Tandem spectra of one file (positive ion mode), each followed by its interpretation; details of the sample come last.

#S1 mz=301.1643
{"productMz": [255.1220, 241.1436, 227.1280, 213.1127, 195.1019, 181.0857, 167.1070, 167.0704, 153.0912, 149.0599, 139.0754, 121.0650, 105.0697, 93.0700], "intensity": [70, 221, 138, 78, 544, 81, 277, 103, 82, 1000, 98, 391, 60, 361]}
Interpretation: Likely formula C15H24O6 ([M+H]+, ion C15H25O6+). Confidence 0.97. It comes off at 9.6 min.
Peak assignments: 93.0700 C7H9+; 105.0697 C8H9+; 121.0650 C8H9O+; 139.0754 C8H11O2+; 149.0599 C9H9O2+; 153.0912 C9H13O2+; 167.0704 C9H11O3+; 167.1070 C10H15O2+; 181.0857 C10H13O3+; 195.1019 C11H15O3+; 213.1127 C11H17O4+ (C4H8O2 lost); 227.1280 C12H19O4+ (C3H6O2 lost); 241.1436 C13H21O4+ (C2H4O2 lost); 255.1220 C13H19O5+ (C2H6O lost)

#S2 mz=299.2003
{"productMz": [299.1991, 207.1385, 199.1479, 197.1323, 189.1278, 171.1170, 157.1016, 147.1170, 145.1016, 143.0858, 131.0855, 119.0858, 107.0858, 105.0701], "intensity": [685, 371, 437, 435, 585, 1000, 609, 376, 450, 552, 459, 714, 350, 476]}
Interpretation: Unassigned. It comes off at 9.8 min.

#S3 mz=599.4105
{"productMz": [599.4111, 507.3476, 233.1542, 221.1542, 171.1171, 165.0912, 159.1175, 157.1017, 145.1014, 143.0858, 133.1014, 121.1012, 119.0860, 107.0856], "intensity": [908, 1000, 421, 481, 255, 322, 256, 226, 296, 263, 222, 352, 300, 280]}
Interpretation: The ion is C40H55O4+. Likely class: Prenol lipids. Confidence 0.99. It comes off at 10.0 min.
Peak assignments: 107.0856 C8H11+; 119.0860 C9H11+; 121.1012 C9H13+; 133.1014 C10H13+; 143.0858 C11H11+; 145.1014 C11H13+; 157.1017 C12H13+; 159.1175 C12H15+; 165.0912 C10H13O2+; 171.1171 C13H15+; 221.1542 C14H21O2+; 233.1542 C15H21O2+; 507.3476 C33H47O4+ (C7H8 lost); 599.4111 C40H55O4+ (precursor)

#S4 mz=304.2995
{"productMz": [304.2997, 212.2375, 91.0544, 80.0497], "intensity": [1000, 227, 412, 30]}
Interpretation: Benzododecinium, CCCCCCCCCCCC[N+](C)(C)Cc1ccccc1 or a close isomer (C21H38N, [M]+). Likely class: Benzene and substituted derivatives. Confidence 0.97. It comes off at 10.2 min.
Peak assignments: 80.0497 C5H6N+; 91.0544 C7H7+; 212.2375 C14H30N+ (C7H8 lost); 304.2997 C21H38N+ (precursor)
Possible structures for C21H38N [M]+ (probability): Benzododecinium, CCCCCCCCCCCC[N+](C)(C)Cc1ccccc1, p=0.97; none of these, p=0.03

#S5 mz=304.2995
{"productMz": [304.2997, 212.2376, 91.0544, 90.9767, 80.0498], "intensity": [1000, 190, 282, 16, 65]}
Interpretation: Benzododecinium, CCCCCCCCCCCC[N+](C)(C)Cc1ccccc1 or a close isomer (C21H38N, [M]+). Likely class: Benzene and substituted derivatives. Confidence 0.97. It comes off at 10.3 min.
Peak assignments: 80.0498 C5H6N+; 91.0544 C7H7+; 212.2376 C14H30N+ (C7H8 lost); 304.2997 C21H38N+ (precursor)
Possible structures for C21H38N [M]+ (probability): Benzododecinium, CCCCCCCCCCCC[N+](C)(C)Cc1ccccc1, p=0.97; none of these, p=0.03

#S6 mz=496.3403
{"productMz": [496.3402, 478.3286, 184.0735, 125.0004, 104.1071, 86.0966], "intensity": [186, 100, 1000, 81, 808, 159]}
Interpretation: Fragments are those of a lysophosphatidylcholine. Mass fits LPC 16:0, C24H50NO7P, as [M+H]+. It comes off at 10.3 min.
Peak assignments: 86.0966 C5H12N+; 104.1071 C5H14NO+; 125.0004 C2H6O4P+; 184.0735 C5H15NO4P+; 478.3286 C24H49NO6P+ (H2O lost); 496.3402 C24H51NO7P+ (precursor)

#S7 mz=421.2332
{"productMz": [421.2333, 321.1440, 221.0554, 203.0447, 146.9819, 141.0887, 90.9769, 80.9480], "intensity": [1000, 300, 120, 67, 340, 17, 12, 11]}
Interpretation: Likely formula C18H39O7P ([M+Na]+, ion C18H39NaO7P+). Likely class: Organic phosphoric acids and derivatives. Confidence 1.00. It comes off at 10.4 min.
Peak assignments: 141.0887 C6H14NaO2+; 146.9819 C2H5NaO4P+; 203.0447 C6H13NaO4P+; 221.0554 C6H15NaO5P+; 321.1440 C12H27NaO6P+; 421.2333 C18H39NaO7P+ (precursor)
Possible structures for C18H39O7P [M+Na]+ (probability): Tri(butoxyethyl)phosphate, CCCCOCCOP(=O)(OCCOCCCC)OCCOCCCC, p=0.17; none of these, p=0.83

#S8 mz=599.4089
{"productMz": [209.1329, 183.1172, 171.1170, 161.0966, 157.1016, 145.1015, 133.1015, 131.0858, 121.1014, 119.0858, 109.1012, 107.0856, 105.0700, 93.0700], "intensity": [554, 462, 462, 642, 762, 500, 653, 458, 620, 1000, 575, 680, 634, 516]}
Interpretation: The ion is C40H55O4+. Likely class: Prenol lipids. Confidence 0.99. It comes off at 10.7 min.
Peak assignments: 93.0700 C7H9+; 105.0700 C8H9+; 107.0856 C8H11+; 109.1012 C8H13+; 119.0858 C9H11+; 121.1014 C9H13+; 131.0858 C10H11+; 133.1015 C10H13+; 145.1015 C11H13+; 157.1016 C12H13+; 161.0966 C11H13O+; 171.1170 C13H15+; 183.1172 C14H15+; 209.1329 C16H17+

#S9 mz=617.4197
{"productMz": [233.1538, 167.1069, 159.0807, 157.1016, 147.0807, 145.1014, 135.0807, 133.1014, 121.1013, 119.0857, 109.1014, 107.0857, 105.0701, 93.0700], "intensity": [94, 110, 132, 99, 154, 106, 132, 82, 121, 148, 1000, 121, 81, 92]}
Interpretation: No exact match. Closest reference: Fucoxanthin, CC(=O)OC1CC(C)(C)C(=C=CC(C)=CC=CC(C)=CC=CC=C(C)C=CC=C(C)C(=O)CC23OC2(C)CC(O)CC3(C)C)C(C)(O)C1 ([M+H]+ 659.4306), shifted by -42.0106 (-C2H2O). So [M+H]+ of C40H56O5. Suggests an acetyl group removed. The scaffold is a hypothesis. It comes off at 10.7 min.
Peak assignments: 93.0700 C7H9+; 105.0701 C8H9+; 107.0857 C8H11+; 109.1014 C8H13+; 119.0857 C9H11+; 121.1013 C9H13+; 133.1014 C10H13+; 135.0807 C9H11O+; 145.1014 C11H13+; 147.0807 C10H11O+; 157.1016 C12H13+; 159.0807 C11H11O+

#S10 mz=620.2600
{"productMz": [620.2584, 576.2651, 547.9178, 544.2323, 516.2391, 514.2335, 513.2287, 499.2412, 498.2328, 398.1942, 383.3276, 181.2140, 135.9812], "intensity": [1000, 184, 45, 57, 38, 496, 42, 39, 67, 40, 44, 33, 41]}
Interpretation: No annotation. It comes off at 11.0 min.

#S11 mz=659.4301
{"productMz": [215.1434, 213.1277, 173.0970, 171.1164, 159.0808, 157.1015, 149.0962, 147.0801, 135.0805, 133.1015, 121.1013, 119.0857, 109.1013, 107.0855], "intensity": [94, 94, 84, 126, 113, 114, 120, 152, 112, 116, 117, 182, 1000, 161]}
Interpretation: Fucoxanthin, C42H58O6, [M+H]+, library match (level 2). SMILES O1C2(C)CC(O)CC(C)(C)C12CC(=O)C(C)=CC=CC(C)=CC=CC=C(C)C=CC=C(C)C=C=C1C(C)(C)CC(OC(C)=O)CC1(C)O. (Prenol lipids). It comes off at 11.1 min.
Peak assignments: 107.0855 C8H11+; 109.1013 C8H13+; 119.0857 C9H11+; 121.1013 C9H13+; 133.1015 C10H13+; 135.0805 C9H11O+; 147.0801 C10H11O+; 149.0962 C10H13O+; 157.1015 C12H13+; 159.0808 C11H11O+; 171.1164 C13H15+; 173.0970 C12H13O+; 215.1434 C15H19O+

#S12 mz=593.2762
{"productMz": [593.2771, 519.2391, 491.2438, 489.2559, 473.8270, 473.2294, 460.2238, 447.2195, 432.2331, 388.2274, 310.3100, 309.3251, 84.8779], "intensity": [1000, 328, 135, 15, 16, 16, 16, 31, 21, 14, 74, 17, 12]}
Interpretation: Likely formula C35H36N4O5 ([M+H]+, ion C35H37N4O5+). Likely class: Tetrapyrroles and derivatives. Confidence 0.97. It comes off at 11.2 min.
Peak assignments: 388.2274 C26H30NO2+; 432.2331 C31H30NO+; 447.2195 C29H27N4O+; 460.2238 C27H30N3O4+; 491.2438 C31H31N4O2+; 519.2391 C32H31N4O3+ (C3H6O2 lost); 593.2771 C35H37N4O5+ (precursor)
Possible structures for C35H36N4O5 [M+H]+ (probability): C=CC1=C(C)c2cc3[nH]c(cc4nc(cc5[nH]c(cc1n2)c(C)c5C=C)C(C)=C4C(O)CC(=O)OC)c(CCC(=O)O)c3C, p=0.30; C=CC1=C(C)c2cc3[nH]c(cc4nc(cc5[nH]c(cc1n2)c(C)c5C=C)C(C)(O)C41CCC(=O)O1)c(CCC(=O)OC)c3C, p=0.26; none of these, p=0.44

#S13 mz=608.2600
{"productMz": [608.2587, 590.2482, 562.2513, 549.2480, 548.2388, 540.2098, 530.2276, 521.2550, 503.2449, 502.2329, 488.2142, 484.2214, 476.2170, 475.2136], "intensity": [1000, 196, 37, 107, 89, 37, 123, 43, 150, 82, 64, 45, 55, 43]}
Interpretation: Formula C31H32F3N7O3 ([M+H]+), rings plus double bonds: 18. No structure assigned. It comes off at 11.2 min.
Peak assignments: 476.2170 C25H29F3N3O3+; 488.2142 C29H28F2N3O2+; 502.2329 C27H31F3N3O3+; 503.2449 C29H32FN4O3+; 530.2276 C29H27F3N7+ (C2H6O3 lost); 548.2388 C29H29F3N7O+ (C2H4O2 lost); 562.2513 C30H32F2N6O3+•; 590.2482 C31H31F3N7O2+ (H2O lost); 608.2587 C31H33F3N7O3+ (precursor)

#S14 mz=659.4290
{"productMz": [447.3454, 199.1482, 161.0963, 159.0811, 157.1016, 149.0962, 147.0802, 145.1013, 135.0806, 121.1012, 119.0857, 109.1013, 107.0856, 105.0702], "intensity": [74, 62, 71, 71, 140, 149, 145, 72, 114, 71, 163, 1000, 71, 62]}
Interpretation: Level 3: C42H58O6 | [M+H]+ | Fucoxanthin or isomer | CC(=O)OC1CC(C)(C)C(=C=CC(C)=CC=CC(C)=CC=CC=C(C)C=CC=C(C)C(=O)CC23OC2(C)CC(O)CC3(C)C)C(C)(O)C1. Compound class: Prenol lipids. It comes off at 11.3 min.
Peak assignments: 105.0702 C8H9+; 107.0856 C8H11+; 109.1013 C8H13+; 119.0857 C9H11+; 121.1012 C9H13+; 135.0806 C9H11O+; 145.1013 C11H13+; 147.0802 C10H11O+; 149.0962 C10H13O+; 157.1016 C12H13+; 159.0811 C11H11O+; 161.0963 C11H13O+; 199.1482 C15H19+

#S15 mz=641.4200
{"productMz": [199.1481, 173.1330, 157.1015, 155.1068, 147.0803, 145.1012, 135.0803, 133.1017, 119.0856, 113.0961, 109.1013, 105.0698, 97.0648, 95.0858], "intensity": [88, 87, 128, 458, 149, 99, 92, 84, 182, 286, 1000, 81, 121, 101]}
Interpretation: The ion is C42H57O5+. Likely class: Prenol lipids. Confidence 0.97. It comes off at 11.7 min.
Peak assignments: 95.0858 C7H11+; 97.0648 C6H9O+; 105.0698 C8H9+; 109.1013 C8H13+; 113.0961 C7H13O+; 119.0856 C9H11+; 133.1017 C10H13+; 135.0803 C9H11O+; 145.1012 C11H13+; 147.0803 C10H11O+; 155.1068 C9H15O2+; 157.1015 C12H13+; 173.1330 C13H17+; 199.1481 C15H19+

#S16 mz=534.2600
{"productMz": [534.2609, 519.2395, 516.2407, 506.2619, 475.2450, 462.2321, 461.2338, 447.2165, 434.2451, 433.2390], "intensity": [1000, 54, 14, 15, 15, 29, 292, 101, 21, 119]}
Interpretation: Unassigned. It comes off at 11.7 min.

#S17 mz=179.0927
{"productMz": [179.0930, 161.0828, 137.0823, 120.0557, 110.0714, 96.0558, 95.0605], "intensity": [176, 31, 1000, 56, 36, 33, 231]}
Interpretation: The ion is C8H11N4O+. Confidence 1.00. It comes off at 11.8 min.
Peak assignments: 95.0605 C5H7N2+ (C3H4N2O lost); 120.0557 C6H6N3+ (C2H5NO lost); 137.0823 C6H9N4+ (C2H2O lost); 179.0930 C8H11N4O+ (precursor)

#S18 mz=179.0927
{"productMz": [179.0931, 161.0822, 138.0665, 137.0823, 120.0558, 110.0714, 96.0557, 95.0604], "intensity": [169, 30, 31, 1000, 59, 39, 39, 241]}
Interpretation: The ion is C8H11N4O+. Confidence 1.00. It comes off at 11.9 min.
Peak assignments: 95.0604 C5H7N2+ (C3H4N2O lost); 120.0558 C6H6N3+ (C2H5NO lost); 137.0823 C6H9N4+ (C2H2O lost); 179.0931 C8H11N4O+ (precursor)

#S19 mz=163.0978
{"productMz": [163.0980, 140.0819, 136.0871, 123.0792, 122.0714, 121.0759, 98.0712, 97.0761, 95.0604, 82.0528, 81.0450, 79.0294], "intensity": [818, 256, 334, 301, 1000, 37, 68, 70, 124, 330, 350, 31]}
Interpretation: The ion is C8H11N4+. Confidence 1.00. It comes off at 12.0 min.
Peak assignments: 81.0450 C4H5N2+ (C4H6N2 lost); 95.0604 C5H7N2+ (C3H4N2 lost); 97.0761 C5H9N2+ (C3H2N2 lost); 98.0712 C4H8N3+ (C4H3N lost); 122.0714 C6H8N3+ (C2H3N lost); 123.0792 C6H9N3+•; 136.0871 C7H10N3+ (HCN lost); 163.0980 C8H11N4+ (precursor)

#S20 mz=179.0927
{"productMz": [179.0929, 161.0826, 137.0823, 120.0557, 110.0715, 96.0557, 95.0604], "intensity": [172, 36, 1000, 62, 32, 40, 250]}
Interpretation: The ion is C8H11N4O+. Confidence 1.00. It comes off at 12.1 min.
Peak assignments: 95.0604 C5H7N2+ (C3H4N2O lost); 120.0557 C6H6N3+ (C2H5NO lost); 137.0823 C6H9N4+ (C2H2O lost); 179.0929 C8H11N4O+ (precursor)

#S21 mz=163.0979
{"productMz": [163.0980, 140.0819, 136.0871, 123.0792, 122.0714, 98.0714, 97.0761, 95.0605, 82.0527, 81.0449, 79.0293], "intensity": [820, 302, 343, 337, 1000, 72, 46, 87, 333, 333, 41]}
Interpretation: The ion is C8H11N4+. Confidence 1.00. It comes off at 12.1 min.
Peak assignments: 79.0293 C4H3N2+ (C4H8N2 lost); 81.0449 C4H5N2+ (C4H6N2 lost); 95.0605 C5H7N2+ (C3H4N2 lost); 97.0761 C5H9N2+ (C3H2N2 lost); 98.0714 C4H8N3+ (C4H3N lost); 122.0714 C6H8N3+ (C2H3N lost); 123.0792 C6H9N3+•; 136.0871 C7H10N3+ (HCN lost); 163.0980 C8H11N4+ (precursor)

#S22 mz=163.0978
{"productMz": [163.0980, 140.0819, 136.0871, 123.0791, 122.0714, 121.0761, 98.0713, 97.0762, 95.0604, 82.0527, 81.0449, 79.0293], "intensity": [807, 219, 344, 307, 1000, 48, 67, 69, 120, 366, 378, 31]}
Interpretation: The ion is C8H11N4+. Confidence 1.00. It comes off at 12.2 min.
Peak assignments: 81.0449 C4H5N2+ (C4H6N2 lost); 95.0604 C5H7N2+ (C3H4N2 lost); 97.0762 C5H9N2+ (C3H2N2 lost); 98.0713 C4H8N3+ (C4H3N lost); 121.0761 C7H9N2+ (CH2N2 lost); 122.0714 C6H8N3+ (C2H3N lost); 123.0791 C6H9N3+•; 136.0871 C7H10N3+ (HCN lost); 163.0980 C8H11N4+ (precursor)

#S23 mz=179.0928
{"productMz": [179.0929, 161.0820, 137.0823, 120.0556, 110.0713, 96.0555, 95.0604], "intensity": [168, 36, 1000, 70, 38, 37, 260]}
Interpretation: The ion is C8H11N4O+. Confidence 1.00. It comes off at 12.2 min.
Peak assignments: 95.0604 C5H7N2+ (C3H4N2O lost); 120.0556 C6H6N3+ (C2H5NO lost); 137.0823 C6H9N4+ (C2H2O lost); 179.0929 C8H11N4O+ (precursor)

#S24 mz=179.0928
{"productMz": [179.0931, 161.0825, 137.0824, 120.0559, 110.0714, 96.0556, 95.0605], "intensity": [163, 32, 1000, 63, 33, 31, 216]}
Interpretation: The ion is C8H11N4O+. Confidence 1.00. It comes off at 12.3 min.
Peak assignments: 95.0605 C5H7N2+ (C3H4N2O lost); 120.0559 C6H6N3+ (C2H5NO lost); 137.0824 C6H9N4+ (C2H2O lost); 179.0931 C8H11N4O+ (precursor)

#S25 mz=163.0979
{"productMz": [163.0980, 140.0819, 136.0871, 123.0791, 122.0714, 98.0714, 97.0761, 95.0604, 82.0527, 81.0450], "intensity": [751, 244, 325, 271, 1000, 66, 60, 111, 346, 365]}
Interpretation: The ion is C8H11N4+. Confidence 1.00. It comes off at 12.4 min.
Peak assignments: 81.0450 C4H5N2+ (C4H6N2 lost); 95.0604 C5H7N2+ (C3H4N2 lost); 97.0761 C5H9N2+ (C3H2N2 lost); 98.0714 C4H8N3+ (C4H3N lost); 122.0714 C6H8N3+ (C2H3N lost); 123.0791 C6H9N3+•; 136.0871 C7H10N3+ (HCN lost); 163.0980 C8H11N4+ (precursor)

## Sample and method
Source given for the study: environmental samples
Acquired on: Q Exactive
Study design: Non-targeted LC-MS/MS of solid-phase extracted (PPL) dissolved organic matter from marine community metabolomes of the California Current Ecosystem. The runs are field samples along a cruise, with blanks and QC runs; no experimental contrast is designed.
Sample: material: seawater dissolved organic matter; extract: PPL solid-phase extraction, methanol elution; method: C18 reverse phase, positive ESI, Q Exactive
Data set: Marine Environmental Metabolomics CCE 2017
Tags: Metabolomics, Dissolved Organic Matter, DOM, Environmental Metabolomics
